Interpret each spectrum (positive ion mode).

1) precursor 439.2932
'439.2935': 3 = C22H39N4O5+ precursor, '327.2137': 14, '326.2101': 77, '230.1615': 12, '229.1583': 100 = C16H21O+
'212.1514': 2, '211.1480': 18 = C16H19+, '195.1162': 4, '184.1541': 3, '183.1534': 21
'129.1071': 2, '126.0601': 8, '110.0767': 2, '98.0657': 6, '86.1024': 12
'70.0719': 19
Result: Likely formula C22H38N4O5 ([M+H]+, ion C22H39N4O5+). Likely class: Polypeptides. Retention 3.3 min.
Ranked candidates for C22H38N4O5 [M+H]+: 9% CC(C)CC(N)C(=O)N1CCCC1C(=O)N1CCCC1C(=O)NC(CC(C)C)C(=O)O | 7% CCC(C)C(N)C(=O)N1CCCC1C(=O)N1CCCC1C(=O)NC(CC(C)C)C(=O)O (in silico) | 4% CCC(C)C(NC(=O)C1CCCN1C(=O)C1CCCN1C(=O)C(N)CC(C)C)C(=O)O (in silico) | 4% CCC(C)C(N)C(=O)N1CCCC1C(=O)N1CCCC1C(=O)NC(C(=O)O)C(C)CC (in silico) | 76% not listed

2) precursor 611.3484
'584.3258': 7, '583.3234': 21, '555.3311': 7, '492.3181': 9, '455.2661': 16
'427.2713': 12, '395.2659': 20, '342.1845': 18, '297.2042': 8, '296.1996': 28
'246.1224': 12, '245.1171': 100, '217.1350': 8, '197.1328': 28, '169.1384': 14 = C11H18F+
'148.0638': 7, '120.0848': 9 = C5H14NS+, '70.0724': 22
Result: Formula only (level 4): C29H45F3N8OS, [M+H]+. Retention 3.8 min.

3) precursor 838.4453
'838.4452': 100 = C41H60N9O10+ precursor, '716.3883': 10, '643.3303': 14, '610.3463': 6, '609.3383': 14
'595.3282': 22, '594.3253': 54, '581.3468': 9, '440.2554': 7, '397.2100': 12
'366.2231': 9, '365.2211': 41, '337.2261': 26, '284.1272': 17, '252.1385': 8 = C17H18NO+
'245.1335': 11, '230.1172': 21 = C14H16NO2+, '183.1535': 7
Result: Likely formula C41H59N9O10 ([M+H]+, ion C41H60N9O10+). Likely class: Peptidomimetics. Retention 3.5 min.
Ranked candidates for C41H59N9O10 [M+H]+: 52% CCC(C)C(NC(=O)C1CCCN1C(=O)CNC(=O)C1CCCN1C(=O)C(Cc1ccccc1)NC(=O)C1CCCN1)C(=O)N1CCCC1C(=O)NC(CC(N)=O)C(=O)O | 5% CC(C)CC(NC(=O)C1CCCN1C(=O)CNC(=O)C1CCCN1C(=O)C(Cc1ccccc1)NC(=O)C1CCCN1)C(=O)N1CCCC1C(=O)NC(CC(N)=O)C(=O)O (in silico) | 43% not listed

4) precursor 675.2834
'675.2861': 3 = C27H43N6O14+ precursor, '431.2159': 5, '344.1469': 5, '334.1548': 2, '333.1511': 17
'332.1471': 100, '314.1365': 5, '298.1417': 2, '246.0831': 3, '245.0799': 26
'235.0960': 18 = C13H15O4+, '227.0694': 6, '217.0857': 6 = C13H13O3+, '199.0736': 2, '185.0962': 17 = C13H13O+
'157.1012': 7 = C12H13+, '70.0719': 4
Result: Likely formula C27H42N6O14 ([M+H]+, ion C27H43N6O14+). Likely class: Polypeptides. Retention 2.6 min.

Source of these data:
Sample origin: Staphylococcus aureus
MS platform: maXis
Preparation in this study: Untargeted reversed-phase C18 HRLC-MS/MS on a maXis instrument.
Study design: Untargeted metabolomics of Staphylococcus aureus grown in cation-adjusted Mueller-Hinton broth (CA-MHB) as part of an antimicrobial resistance metabolomics project.
This injection: method: RP-C18 untargeted HRLC-MS/MS, maXis; medium: CA-MHB
Title: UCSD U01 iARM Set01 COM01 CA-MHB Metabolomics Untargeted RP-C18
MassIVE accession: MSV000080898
